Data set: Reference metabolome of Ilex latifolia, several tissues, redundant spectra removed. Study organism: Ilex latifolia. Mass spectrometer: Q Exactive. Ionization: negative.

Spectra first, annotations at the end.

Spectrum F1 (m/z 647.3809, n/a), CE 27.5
pic 647.3806 intensité 100 C36H55O10- (precursor) / pic 75.0088 intensité 22 C2H3O3- / pic 85.0296 intensité 22 C4H5O2- / pic 113.0246 intensité 11 C5H5O3- / pic 471.3472 intensité 6 /
pic 96.9602 intensité 5 / pic 59.0139 intensité 5 C2H3O2- / pic 57.0345 intensité 4 C3H5O- / pic 71.0140 intensité 4 C3H3O2- / pic 95.0140 intensité 2 C5H3O2- /
pic 99.0090 intensité 2 C4H3O3- / pic 571.3635 intensité 2 C34H51O7- (C2H4O3 lost) / pic 72.9931 intensité 2 C2HO3- / pic 87.0088 intensité 2 C3H3O3- / pic 525.3583 intensité 1 /
pic 83.0139 intensité 1 C4H3O2- / pic 112.0167 intensité 1 / pic 55.0187 intensité 1 C3H3O- / pic 157.0142 intensité 1 C6H5O5- / pic 129.0194 intensité 1 C5H5O4- /
pic 61.9883 intensité 1 / pic 115.0033 intensité 1 C4H3O4- / pic 117.0197 intensité 1 C4H5O4- / pic 175.0255 intensité 1 C6H7O6- / pic 469.3300 intensité 1
Spectrum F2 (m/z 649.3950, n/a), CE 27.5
pic 649.3960 intensité 100 C36H57O10- (precursor) / pic 71.0139 intensité 7 C3H3O2- / pic 631.3861 intensité 6 C36H55O9- (H2O lost) / pic 59.0139 intensité 6 C2H3O2- / pic 85.0296 intensité 6 C4H5O2- /
pic 101.0245 intensité 6 C4H5O3- / pic 113.0246 intensité 4 C5H5O3- / pic 487.3433 intensité 4 C30H47O5- (C6H10O5 lost) / pic 75.0088 intensité 2 C2H3O3- / pic 73.0295 intensité 2 C3H5O2- /
pic 89.0245 intensité 2 C3H5O3- / pic 83.0138 intensité 1 C4H3O2- / pic 95.0140 intensité 1 C5H3O2- / pic 469.3322 intensité 1 C30H45O4- (C6H12O6 lost) / pic 632.3882 intensité 1 /
pic 72.9930 intensité 1 C2HO3- / pic 55.0187 intensité 1 C3H3O- / pic 57.0344 intensité 1 C3H5O- / pic 61.9884 intensité 1 / pic 87.0088 intensité 1 C3H3O3- /
pic 99.0088 intensité 1 C4H3O3- / pic 119.0353 intensité 1 C4H7O4- / pic 161.0458 intensité 1 C6H9O5- / pic 96.9602 intensité 1
Spectrum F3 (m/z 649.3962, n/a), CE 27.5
pic 649.3960 intensité 100 C36H57O10- (precursor) / pic 631.3853 intensité 9 C36H55O9- (H2O lost) / pic 71.0139 intensité 6 C3H3O2- / pic 101.0246 intensité 5 C4H5O3- / pic 59.0138 intensité 5 C2H3O2- /
pic 85.0295 intensité 4 C4H5O2- / pic 113.0245 intensité 3 C5H5O3- / pic 487.3484 intensité 2 / pic 73.0295 intensité 2 C3H5O2- / pic 83.0139 intensité 1 C4H3O2- /
pic 632.3898 intensité 1 / pic 89.0246 intensité 1 C3H5O3- / pic 61.9883 intensité 1 / pic 75.0086 intensité 1 C2H3O3- / pic 99.0088 intensité 1 C4H3O3- /
pic 161.0455 intensité 1 C6H9O5- / pic 57.0344 intensité 1 C3H5O- / pic 469.3333 intensité 1 C30H45O4- (C6H12O6 lost) / pic 613.3193 intensité 1 / pic 87.0088 intensité 1 C3H3O3- /
pic 95.0139 intensité 1 C5H3O2- / pic 96.9600 intensité 1 / pic 119.0348 intensité 1 C4H7O4-
Spectrum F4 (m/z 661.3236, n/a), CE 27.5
pic 661.3230 intensité 100 C35H49O12- (precursor) / pic 75.0088 intensité 19 C2H3O3- / pic 85.0296 intensité 11 C4H5O2- / pic 113.0246 intensité 9 C5H5O3- / pic 71.0138 intensité 8 C3H3O2- /
pic 59.0138 intensité 5 C2H3O2- / pic 87.0087 intensité 4 C3H3O3- / pic 99.0089 intensité 4 C4H3O3- / pic 467.2796 intensité 3 / pic 357.2216 intensité 3 /
pic 72.9931 intensité 2 C2HO3- / pic 387.2676 intensité 2 / pic 57.0344 intensité 2 C3H5O- / pic 95.0138 intensité 2 C5H3O2- / pic 116.0116 intensité 2 /
pic 73.0295 intensité 1 C3H5O2- / pic 115.0037 intensité 1 C4H3O4- / pic 96.9601 intensité 1 / pic 121.0658 intensité 1 C8H9O- / pic 127.0400 intensité 1 C6H7O3- /
pic 175.0248 intensité 1 C6H7O6- / pic 101.0245 intensité 1 C4H5O3- / pic 117.0195 intensité 1 C4H5O4- / pic 405.2801 intensité 1 C28H37O2- / pic 390.2551 intensité 1 /
pic 89.0247 intensité 1 C3H5O3- / pic 157.0139 intensité 1 C6H5O5- / pic 449.2697 intensité 1 C29H37O4-
Spectrum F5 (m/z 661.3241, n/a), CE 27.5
pic 661.3211 intensité 100 C35H49O12- (precursor) / pic 75.0088 intensité 23 C2H3O3- / pic 85.0296 intensité 18 C4H5O2- / pic 71.0138 intensité 12 C3H3O2- / pic 113.0246 intensité 11 C5H5O3- /
pic 96.9602 intensité 11 / pic 59.0139 intensité 10 C2H3O2- / pic 191.0564 intensité 9 C7H11O6- / pic 112.9859 intensité 5 / pic 68.9957 intensité 5 /
pic 87.0088 intensité 4 C3H3O3- / pic 89.0246 intensité 4 C3H5O3- / pic 99.0455 intensité 4 C5H7O2- / pic 72.9932 intensité 3 C2HO3- / pic 101.0244 intensité 3 C4H5O3- /
pic 99.0087 intensité 3 C4H3O3- / pic 61.9882 intensité 3 / pic 116.0114 intensité 2 / pic 173.0451 intensité 2 C7H9O5- / pic 57.0343 intensité 2 C3H5O- /
pic 73.0292 intensité 2 C3H5O2- / pic 97.0657 intensité 2 C6H9O- / pic 83.0139 intensité 2 C4H3O2- / pic 93.0346 intensité 2 C6H5O- / pic 95.0137 intensité 2 C5H3O2- /
pic 467.2808 intensité 1 C29H39O5- (C6H10O7 lost) / pic 127.0399 intensité 1 C6H7O3- / pic 171.1018 intensité 1
Spectrum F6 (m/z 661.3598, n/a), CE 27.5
pic 661.3597 intensité 100 C36H53O11- (precursor) / pic 615.3539 intensité 55 C35H51O9- (CH2O2 lost) / pic 75.0088 intensité 41 C2H3O3- / pic 633.3662 intensité 40 C35H53O10- (CO lost) / pic 85.0296 intensité 38 C4H5O2- /
pic 113.0247 intensité 27 C5H5O3- / pic 439.3213 intensité 16 / pic 71.0139 intensité 11 C3H3O2- / pic 59.0139 intensité 10 C2H3O2- / pic 616.3584 intensité 9 /
pic 72.9932 intensité 8 C2HO3- / pic 57.0345 intensité 6 C3H5O- / pic 99.0089 intensité 6 C4H3O3- / pic 457.3298 intensité 6 / pic 634.3677 intensité 6 /
pic 87.0087 intensité 5 C3H3O3- / pic 437.3050 intensité 4 / pic 193.0352 intensité 4 C6H9O7- / pic 95.0138 intensité 4 C5H3O2- / pic 61.9883 intensité 3 /
pic 55.0187 intensité 2 C3H3O- / pic 96.9601 intensité 2 / pic 175.0251 intensité 2 C6H7O6- / pic 440.3254 intensité 2 / pic 129.0197 intensité 2 /
pic 73.0297 intensité 2 / pic 101.0246 intensité 2 / pic 117.0195 intensité 2
Spectrum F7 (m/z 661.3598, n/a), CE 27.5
pic 661.3596 intensité 100 C36H53O11- (precursor) / pic 85.0296 intensité 18 C4H5O2- / pic 75.0088 intensité 15 C2H3O3- / pic 113.0246 intensité 14 C5H5O3- / pic 71.0139 intensité 9 C3H3O2- /
pic 59.0138 intensité 6 C2H3O2- / pic 57.0345 intensité 4 C3H5O- / pic 99.0088 intensité 3 C4H3O3- / pic 87.0088 intensité 3 C3H3O3- / pic 72.9931 intensité 3 C2HO3- /
pic 95.0138 intensité 2 C5H3O2- / pic 485.3260 intensité 2 / pic 61.9882 intensité 1 / pic 453.3010 intensité 1 C29H41O4- / pic 89.0245 intensité 1 C3H5O3- /
pic 96.9600 intensité 1 / pic 157.0138 intensité 1 C6H5O5- / pic 55.0187 intensité 1 C3H3O- / pic 83.0138 intensité 1 C4H3O2- / pic 175.0249 intensité 1 C6H7O6- /
pic 129.0197 intensité 1 / pic 73.0295 intensité 1 / pic 101.0243 intensité 1 / pic 117.0195 intensité 1 / pic 483.3137 intensité 1
Spectrum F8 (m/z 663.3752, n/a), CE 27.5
pic 663.3753 intensité 100 C36H55O11- (precursor) / pic 453.3007 intensité 20 C29H41O4- / pic 439.3215 intensité 12 C29H43O3- / pic 85.0297 intensité 8 C4H5O2- / pic 113.0247 intensité 7 C5H5O3- /
pic 59.0139 intensité 5 C2H3O2- / pic 487.3439 intensité 4 C30H47O5- (C6H8O6 lost) / pic 75.0088 intensité 4 C2H3O3- / pic 71.0139 intensité 3 C3H3O2- / pic 421.3102 intensité 2 /
pic 501.3197 intensité 2 / pic 467.3174 intensité 2 C30H43O4- (C6H12O7 lost) / pic 437.3073 intensité 2 C29H41O3- / pic 454.3069 intensité 2 / pic 483.3120 intensité 2 C30H43O5- (C6H12O6 lost) /
pic 57.0345 intensité 2 C3H5O- / pic 61.9883 intensité 2 / pic 440.3243 intensité 1 / pic 87.0092 intensité 1 C3H3O3- / pic 495.3123 intensité 1 C31H43O5- (C5H12O6 lost) /
pic 488.3490 intensité 1 / pic 96.9608 intensité 1 / pic 72.9933 intensité 1 C2HO3- / pic 455.3140 intensité 1 / pic 55.0187 intensité 1 C3H3O- /
pic 301.8588 intensité 1 / pic 659.3654 intensité 1 / pic 116.0113 intensité 1
Spectrum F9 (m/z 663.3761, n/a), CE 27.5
pic 663.3752 intensité 100 C36H55O11- (precursor) / pic 85.0296 intensité 20 C4H5O2- / pic 75.0088 intensité 19 C2H3O3- / pic 59.0138 intensité 12 C2H3O2- / pic 71.0139 intensité 11 C3H3O2- /
pic 96.9603 intensité 11 / pic 113.0246 intensité 11 C5H5O3- / pic 101.0244 intensité 8 C4H5O3- / pic 57.0345 intensité 7 C3H5O- / pic 601.3748 intensité 6 C35H53O8- (CH2O3 lost) /
pic 61.9883 intensité 3 / pic 89.0245 intensité 3 C3H5O3- / pic 73.0294 intensité 3 C3H5O2- / pic 87.0089 intensité 3 C3H3O3- / pic 95.0140 intensité 3 C5H3O2- /
pic 72.9931 intensité 2 C2HO3- / pic 99.0090 intensité 2 C4H3O3- / pic 645.3688 intensité 2 / pic 83.0139 intensité 2 C4H3O2- / pic 191.0564 intensité 2 C7H11O6- /
pic 569.3483 intensité 2 C34H49O7- (C2H6O4 lost) / pic 161.0457 intensité 2 C6H9O5- / pic 55.0187 intensité 2 C3H3O- / pic 469.3340 intensité 1 C30H45O4- (C6H10O7 lost) / pic 409.3107 intensité 1 /
pic 117.0562 intensité 1 C5H9O3- / pic 173.0458 intensité 1 C7H9O5- / pic 487.3445 intensité 1 C30H47O5- (C6H8O6 lost)
Spectrum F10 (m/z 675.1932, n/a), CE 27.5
pic 191.0563 intensité 100 C7H11O6- / pic 675.1933 intensité 37 C32H35O16- (precursor) / pic 85.0296 intensité 12 C4H5O2- / pic 93.0346 intensité 11 C6H5O- / pic 173.0454 intensité 5 C7H9O5- /
pic 87.0088 intensité 4 C3H3O3- / pic 192.0598 intensité 3 / pic 327.0878 intensité 3
Spectrum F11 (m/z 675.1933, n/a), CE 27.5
pic 191.0562 intensité 100 C7H11O6- / pic 675.1925 intensité 13 C32H35O16- (precursor) / pic 85.0295 intensité 10 C4H5O2- / pic 93.0347 intensité 6 C6H5O- / pic 173.0456 intensité 3
Spectrum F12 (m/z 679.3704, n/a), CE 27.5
pic 679.3697 intensité 100 C36H55O12- (precursor) / pic 85.0295 intensité 18 C4H5O2- / pic 75.0088 intensité 13 C2H3O3- / pic 113.0246 intensité 13 C5H5O3- / pic 71.0138 intensité 6 C3H3O2- /
pic 471.3118 intensité 6 C29H43O5- / pic 503.3375 intensité 5 C30H47O6- (C6H8O6 lost) / pic 59.0138 intensité 4 C2H3O2- / pic 501.3219 intensité 3 C30H45O6- (C6H10O6 lost) / pic 57.0345 intensité 3 C3H5O- /
pic 99.0089 intensité 3 C4H3O3- / pic 87.0089 intensité 2 C3H3O3- / pic 72.9932 intensité 2 C2HO3- / pic 453.3007 intensité 2 / pic 485.3302 intensité 2 /
pic 95.0139 intensité 1 C5H3O2- / pic 115.0037 intensité 1 C4H3O4- / pic 116.0116 intensité 1 / pic 89.0246 intensité 1 C3H5O3- / pic 157.0139 intensité 1 C6H5O5- /
pic 191.0557 intensité 1 / pic 117.0193 intensité 1 C4H5O4- / pic 504.3411 intensité 1 / pic 73.0295 intensité 1 C3H5O2- / pic 175.0252 intensité 1 C6H7O6- /
pic 472.3147 intensité 1 / pic 59.0109 intensité 1 / pic 61.9883 intensité 1
Spectrum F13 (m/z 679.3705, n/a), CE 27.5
pic 679.3702 intensité 100 C36H55O12- (precursor) / pic 85.0296 intensité 17 C4H5O2- / pic 75.0088 intensité 16 C2H3O3- / pic 113.0246 intensité 13 C5H5O3- / pic 71.0138 intensité 8 C3H3O2- /
pic 57.0345 intensité 4 C3H5O- / pic 59.0139 intensité 4 C2H3O2- / pic 99.0089 intensité 4 C4H3O3- / pic 87.0089 intensité 3 C3H3O3- / pic 72.9932 intensité 2 C2HO3- /
pic 96.9601 intensité 2 / pic 431.2810 intensité 2 / pic 95.0139 intensité 2 C5H3O2- / pic 117.0195 intensité 2 C4H5O4- / pic 73.0295 intensité 1 C3H5O2- /
pic 439.3238 intensité 1 / pic 89.0244 intensité 1 C3H5O3- / pic 55.0187 intensité 1 C3H3O- / pic 61.9883 intensité 1 / pic 101.0245 intensité 1 C4H5O3- /
pic 417.1555 intensité 1 / pic 485.3273 intensité 1 / pic 129.0190 intensité 1 C5H5O4- / pic 181.0513 intensité 1 / pic 116.0119 intensité 1 /
pic 157.0141 intensité 1 C6H5O5- / pic 115.0034 intensité 1 C4H3O4- / pic 175.0254 intensité 1
Spectrum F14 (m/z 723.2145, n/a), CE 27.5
pic 191.0563 intensité 100 C7H11O6- / pic 93.0347 intensité 52 C6H5O- / pic 96.9602 intensité 41 / pic 723.2142 intensité 39 C33H39O18- (precursor) / pic 543.1510 intensité 26 C27H27O12- (C6H12O6 lost) /
pic 173.0456 intensité 24 C7H9O5- / pic 98.9561 intensité 21 / pic 160.0167 intensité 19 / pic 351.0720 intensité 18 C16H15O9- / pic 133.0297 intensité 16 C8H5O2- /
pic 135.0454 intensité 14 C8H7O2- / pic 531.1509 intensité 12 C26H27O12- (C7H12O6 lost) / pic 85.0295 intensité 12 C4H5O2- / pic 87.0088 intensité 10 C3H3O3- / pic 111.0452 intensité 9 C6H7O2- /
pic 132.0219 intensité 8 / pic 369.0984 intensité 8 C20H17O7- / pic 161.0248 intensité 8 C9H5O3- / pic 67.0190 intensité 8 C4H3O- / pic 367.1032 intensité 8 C17H19O9- /
pic 177.0191 intensité 7 C9H5O4- / pic 215.0562 intensité 7 C9H11O6- / pic 179.0347 intensité 6 C9H7O4- / pic 411.1092 intensité 6 C22H19O8- / pic 193.0507 intensité 6 C10H9O4- /
pic 59.0138 intensité 6 C2H3O2- / pic 71.0139 intensité 5 C3H3O2- / pic 109.0294 intensité 4 C6H5O2-
Spectrum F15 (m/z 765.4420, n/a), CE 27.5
pic 765.4437 intensité 100 C41H65O13- (precursor) / pic 603.3904 intensité 20 C35H55O8- (C6H10O5 lost) / pic 71.0139 intensité 15 C3H3O2- / pic 101.0246 intensité 10 C4H5O3- / pic 59.0139 intensité 10 C2H3O2- /
pic 113.0246 intensité 6 C5H5O3- / pic 61.9884 intensité 6 / pic 73.0296 intensité 5 C3H5O2- / pic 585.3806 intensité 5 C35H53O7- (C6H12O6 lost) / pic 96.9602 intensité 4 /
pic 604.3931 intensité 4 / pic 83.0141 intensité 3 C4H3O2- / pic 89.0245 intensité 3 C3H5O3- / pic 471.3466 intensité 2 / pic 99.0088 intensité 2 C4H3O3- /
pic 161.0452 intensité 2 C6H9O5- / pic 131.0352 intensité 2 C5H7O4- / pic 55.0188 intensité 1 C3H3O- / pic 57.0344 intensité 1 C3H5O- / pic 95.0138 intensité 1 C5H3O2- /
pic 119.0349 intensité 1 C4H7O4- / pic 72.9932 intensité 1 C2HO3- / pic 58.0058 intensité 1 / pic 586.3815 intensité 1 / pic 87.0088 intensité 1 C3H3O3- /
pic 453.3378 intensité 1 C30H45O3- / pic 747.4335 intensité 1 C41H63O12- (H2O lost) / pic 97.0293 intensité 1
Spectrum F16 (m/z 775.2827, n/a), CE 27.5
pic 59.0139 intensité 100 C2H3O2- / pic 89.0245 intensité 80 C3H5O3- / pic 71.0139 intensité 69 C3H3O2- / pic 101.0246 intensité 32 C4H5O3- / pic 119.0351 intensité 29 C4H7O4- /
pic 113.0246 intensité 29 C5H5O3- / pic 207.0665 intensité 25 C11H11O4- / pic 179.0565 intensité 20 C6H11O6- / pic 192.0431 intensité 19 C10H8O4-• / pic 177.0195 intensité 18 C9H5O4- /
pic 85.0296 intensité 15 C4H5O2- / pic 96.9603 intensité 15 / pic 565.2081 intensité 9 C31H33O10- / pic 72.9932 intensité 8 C2HO3- / pic 143.0351 intensité 7 C6H7O4- /
pic 161.0459 intensité 6 C6H9O5- / pic 95.0139 intensité 6 C5H3O2- / pic 58.0060 intensité 5 / pic 416.1457 intensité 5 / pic 149.0245 intensité 4 /
pic 87.0089 intensité 4 / pic 191.0562 intensité 4 / pic 149.0455 intensité 3 / pic 131.0353 intensité 3
Spectrum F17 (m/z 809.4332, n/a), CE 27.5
pic 809.4331 intensité 100 C42H65O15- (precursor) / pic 75.0088 intensité 56 C2H3O3- / pic 61.9884 intensité 51 / pic 85.0296 intensité 34 C4H5O2- / pic 113.0246 intensité 17 C5H5O3- /
pic 647.3824 intensité 15 C36H55O10- (C6H10O5 lost) / pic 71.0139 intensité 12 C3H3O2- / pic 59.0139 intensité 11 C2H3O2- / pic 191.0566 intensité 10 C7H11O6- / pic 57.0345 intensité 8 C3H5O- /
pic 218.0455 intensité 8 / pic 585.3790 intensité 6 / pic 72.9932 intensité 6 C2HO3- / pic 96.9602 intensité 5 / pic 99.0089 intensité 5 C4H3O3- /
pic 93.0345 intensité 5 C6H5O- / pic 471.3477 intensité 5 C30H47O4- / pic 95.0140 intensité 4 C5H3O2- / pic 87.0087 intensité 4 C3H3O3- / pic 186.0195 intensité 4 /
pic 101.0247 intensité 4 C4H5O3- / pic 173.0459 intensité 3 C7H9O5- / pic 648.3813 intensité 3 / pic 83.0139 intensité 3 C4H3O2- / pic 358.1173 intensité 3 /
pic 327.0986 intensité 3 / pic 449.1463 intensité 3 C22H25O10- / pic 89.0246 intensité 3 C3H5O3-
Spectrum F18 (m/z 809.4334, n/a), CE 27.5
pic 809.4326 intensité 100 C42H65O15- (precursor) / pic 71.0139 intensité 32 C3H3O2- / pic 218.0459 intensité 30 / pic 59.0139 intensité 30 C2H3O2- / pic 85.0296 intensité 27 C4H5O2- /
pic 75.0088 intensité 27 C2H3O3- / pic 186.0201 intensité 24 / pic 191.0563 intensité 22 C7H11O6- / pic 113.0247 intensité 18 C5H5O3- / pic 101.0245 intensité 18 C4H5O3- /
pic 747.4335 intensité 16 C41H63O12- (CH2O3 lost) / pic 358.1176 intensité 13 / pic 61.9884 intensité 13 / pic 73.0295 intensité 13 C3H5O2- / pic 93.0347 intensité 12 C6H5O- /
pic 201.1130 intensité 10 C10H17O4- / pic 135.0455 intensité 10 C8H7O2- / pic 87.0088 intensité 9 C3H3O3- / pic 449.1466 intensité 9 C22H25O10- / pic 89.0245 intensité 8 C3H5O3- /
pic 173.0461 intensité 8 C7H9O5- / pic 327.0991 intensité 7 / pic 99.0090 intensité 6 C4H3O3- / pic 96.9602 intensité 6 / pic 72.9934 intensité 6 C2HO3- /
pic 712.2139 intensité 6 / pic 111.0452 intensité 6 C6H7O2- / pic 209.1193 intensité 6 C12H17O3-
Spectrum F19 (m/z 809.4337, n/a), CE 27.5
pic 809.4337 intensité 100 C42H65O15- (precursor) / pic 59.0139 intensité 85 C2H3O2- / pic 629.3701 intensité 76 C36H53O9- (C6H12O6 lost) / pic 71.0139 intensité 54 C3H3O2- / pic 89.0246 intensité 45 C3H5O3- /
pic 61.9884 intensité 36 / pic 585.3802 intensité 32 C35H53O7- / pic 101.0245 intensité 25 C4H5O3- / pic 113.0247 intensité 22 C5H5O3- / pic 85.0296 intensité 19 C4H5O2- /
pic 119.0351 intensité 16 C4H7O4- / pic 630.3753 intensité 16 / pic 525.3576 intensité 9 / pic 95.0139 intensité 8 C5H3O2- / pic 179.0567 intensité 8 C6H11O6- /
pic 72.9931 intensité 6 C2HO3- / pic 586.3813 intensité 5 / pic 567.3697 intensité 5 C35H51O6- / pic 112.0170 intensité 5 / pic 157.0143 intensité 4 C6H5O5- /
pic 83.0138 intensité 4 C4H3O2- / pic 97.0296 intensité 4 C5H5O2- / pic 58.0059 intensité 3 / pic 87.0089 intensité 3 C3H3O3- / pic 749.4507 intensité 3 /
pic 161.0456 intensité 3 / pic 143.0352 intensité 3
Spectrum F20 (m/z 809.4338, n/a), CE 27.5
pic 809.4333 intensité 100 C42H65O15- (precursor) / pic 75.0088 intensité 32 C2H3O3- / pic 85.0296 intensité 29 C4H5O2- / pic 59.0139 intensité 24 C2H3O2- / pic 71.0139 intensité 21 C3H3O2- /
pic 113.0246 intensité 15 C5H5O3- / pic 89.0245 intensité 11 C3H5O3- / pic 101.0245 intensité 9 C4H5O3- / pic 57.0346 intensité 7 C3H5O- / pic 61.9884 intensité 5 /
pic 72.9932 intensité 5 C2HO3- / pic 191.0562 intensité 5 C7H11O6- / pic 95.0140 intensité 5 C5H3O2- / pic 99.0089 intensité 4 C4H3O3- / pic 87.0089 intensité 4 C3H3O3- /
pic 119.0351 intensité 4 C4H7O4- / pic 83.0140 intensité 3 C4H3O2- / pic 116.0120 intensité 3 / pic 93.0346 intensité 2 C6H5O- / pic 67.0188 intensité 2 C4H3O- /
pic 96.9601 intensité 2 / pic 73.0295 intensité 1 C3H5O2- / pic 112.0167 intensité 1 / pic 165.0193 intensité 1 C8H5O4- / pic 186.0197 intensité 1 /
pic 115.0039 intensité 1 C4H3O4- / pic 157.0140 intensité 1 C6H5O5- / pic 173.0455 intensité 1 C7H9O5-
Spectrum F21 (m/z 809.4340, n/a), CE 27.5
pic 749.4119 intensité 100 C40H61O13- (C2H4O2 lost) / pic 59.0139 intensité 46 C2H3O2- / pic 71.0139 intensité 28 C3H3O2- / pic 131.0352 intensité 28 C5H7O4- / pic 101.0245 intensité 26 C4H5O3- /
pic 809.4327 intensité 24 C42H65O15- (precursor) / pic 750.4160 intensité 24 / pic 85.0295 intensité 17 C4H5O2- / pic 89.0245 intensité 14 C3H5O3- / pic 61.9884 intensité 11 /
pic 116.9285 intensité 10 / pic 191.0561 intensité 9 C7H11O6- / pic 113.0246 intensité 8 C5H5O3- / pic 73.0295 intensité 7 C3H5O2- / pic 83.0140 intensité 7 C4H3O2- /
pic 75.0088 intensité 6 C2H3O3- / pic 687.4115 intensité 6 C39H59O10- (C3H6O5 lost) / pic 329.2337 intensité 5 C18H33O5- / pic 96.9603 intensité 5 / pic 397.2737 intensité 5 /
pic 617.3688 intensité 5 / pic 555.3677 intensité 4 / pic 301.2025 intensité 4 C16H29O5- / pic 72.9931 intensité 4 / pic 173.0455 intensité 4 /
pic 99.0087 intensité 3
Spectrum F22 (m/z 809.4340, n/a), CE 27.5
pic 809.4333 intensité 100 C42H65O15- (precursor) / pic 75.0088 intensité 29 C2H3O3- / pic 85.0296 intensité 25 C4H5O2- / pic 59.0139 intensité 22 C2H3O2- / pic 71.0139 intensité 19 C3H3O2- /
pic 113.0247 intensité 13 C5H5O3- / pic 89.0245 intensité 11 C3H5O3- / pic 101.0245 intensité 9 C4H5O3- / pic 61.9883 intensité 5 / pic 57.0345 intensité 5 C3H5O- /
pic 95.0139 intensité 5 C5H3O2- / pic 72.9932 intensité 4 C2HO3- / pic 191.0557 intensité 4 C7H11O6- / pic 87.0087 intensité 4 C3H3O3- / pic 119.0351 intensité 4 C4H7O4- /
pic 99.0090 intensité 3 C4H3O3- / pic 96.9602 intensité 2 / pic 116.0113 intensité 2 / pic 83.0139 intensité 2 C4H3O2- / pic 93.0346 intensité 2 C6H5O- /
pic 116.9289 intensité 2 / pic 195.0658 intensité 2 C10H11O4- / pic 157.0138 intensité 2 C6H5O5- / pic 165.0192 intensité 1 C8H5O4- / pic 173.0451 intensité 1 C7H9O5- /
pic 115.0037 intensité 1 C4H3O4- / pic 68.9982 intensité 1 C3HO2- / pic 180.0424 intensité 1

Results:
F1 (647.3809): Level 2: Olean-12-en-28-oic acid, 3-(beta-D-glucopyranuronosyloxy)-23-hydroxy-, (3beta,5xi,9xi,18xi)- | C36H56O10 | [M-H]- | CC1(C)CCC2(C(=O)O)CCC3(C)C(=CCC4C5(C)CCC(OC6OC(C(=O)O)C(O)C(O)C6O)C(C)(CO)C5CCC43C)C2C1 Regioisomers cannot be ruled out by MS2. Class: Prenol lipids.
F2 (649.3950): Composition C36H57O10-; not identified further.
F3 (649.3962): Composition C36H57O10-; not identified further. Likely class: Prenol lipids.
F4 (661.3236): C35H49O12-; most likely C35H50O12 as [M-H]-. No structure assigned.
F5 (661.3241): Composition C35H49O12-; not identified further.
F6 (661.3598): Composition C36H53O11-; not identified further.
F7 (661.3598): Composition C36H53O11-; not identified further.
F8 (663.3752): C36H55O11-; most likely C36H56O11 as [M-H]-. No structure assigned.
Structure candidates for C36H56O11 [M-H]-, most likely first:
Ilexsaponin A1, CC1CCC2(C(=O)OC3OC(CO)C(O)C(O)C3O)CCC3(C)C(=CCC4C5(C)CCC(O)C(C)(C(=O)O)C5CCC43C)C2C1(C)O 0.05
Medicagenic acid 3-O-beta-D-glucoside, CC1(C)CCC2(C(=O)O)CCC3(C)C(=CCC4C5(C)CC(O)C(OC6OC(CO)C(O)C(O)C6O)C(C)(C(=O)O)C5CCC43C)C2C1 0.04
CC1CCC2(C(=O)O)CCC3(C)C(=CCC4C5(C)CC(O)C(OC6OC(C(=O)O)C(O)C(O)C6O)C(C)(CO)C5CCC43C)C2C1C 0.03
none of these 0.88
F9 (663.3761): Composition C36H55O11-; not identified further.
F10 (675.1932): C32H35O16-; most likely C32H36O16 as [M-H]-. No structure assigned.
Structure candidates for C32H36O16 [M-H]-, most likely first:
O=C(OC1CC(O)(C(=O)O)CC(O)C1O)C1C(c2ccc(O)cc2)C(C(=O)OC2CC(O)(C(=O)O)CC(O)C2O)C1c1ccc(O)cc1 (in silico) 0.15
none of these 0.85
F11 (675.1933): C32H35O16-; most likely C32H36O16 as [M-H]-. No structure assigned.
Structure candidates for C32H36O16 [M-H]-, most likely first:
O=C(OC1CC(O)(C(=O)O)CC(O)C1O)C1C(c2ccc(O)cc2)C(C(=O)OC2CC(O)(C(=O)O)CC(O)C2O)C1c1ccc(O)cc1 (in silico) 0.15
none of these 0.85
F12 (679.3704): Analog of Olean-12-en-28-oic acid, 3-(beta-D-glucopyranuronosyloxy)-23-hydroxy-, (3beta,5xi,9xi,18xi)- (CC1(C)CCC2(C(=O)O)CCC3(C)C(=CCC4C5(C)CCC(OC6OC(C(=O)O)C(O)C(O)C6O)C(C)(CO)C5CCC43C)C2C1); mass difference +31.9898, +O2. Formula C36H56O12, [M-H]-. Likely change: two more oxygens.
F13 (679.3705): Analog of Monoglucuronylglycyrrhetinic acid (CC1(C(=O)O)CCC2(C)CCC3(C)C(=CC(=O)C4C5(C)CCC(OC6OC(C(=O)O)C(O)C(O)C6O)C(C)(C)C5CCC43C)C2C1); mass difference +34.0055, +H2O2. That gives C36H56O12 ([M-H]-). Most simply two hydroxyls across a double bond, position undetermined. The scaffold is a hypothesis.
F14 (723.2145): C33H39O18-; most likely C33H40O18 as [M-H]-. No structure assigned.
F15 (765.4420): Composition C41H65O13-; not identified further. Likely class: Prenol lipids.
F16 (775.2827): C38H47O17-; most likely C38H48O17 as [M-H]-. No structure assigned.
F17 (809.4332): Composition C42H65O15-; not identified further. Likely class: Prenol lipids.
F18 (809.4334): Composition C42H65O15-; not identified further.
F19 (809.4337): Composition C42H65O15-; not identified further. Likely class: Prenol lipids.
F20 (809.4338): Composition C42H65O15-; not identified further. Likely class: Prenol lipids.
F21 (809.4340): Composition C42H65O15-; not identified further.
F22 (809.4340): Composition C42H65O15-; not identified further. Likely class: Prenol lipids.
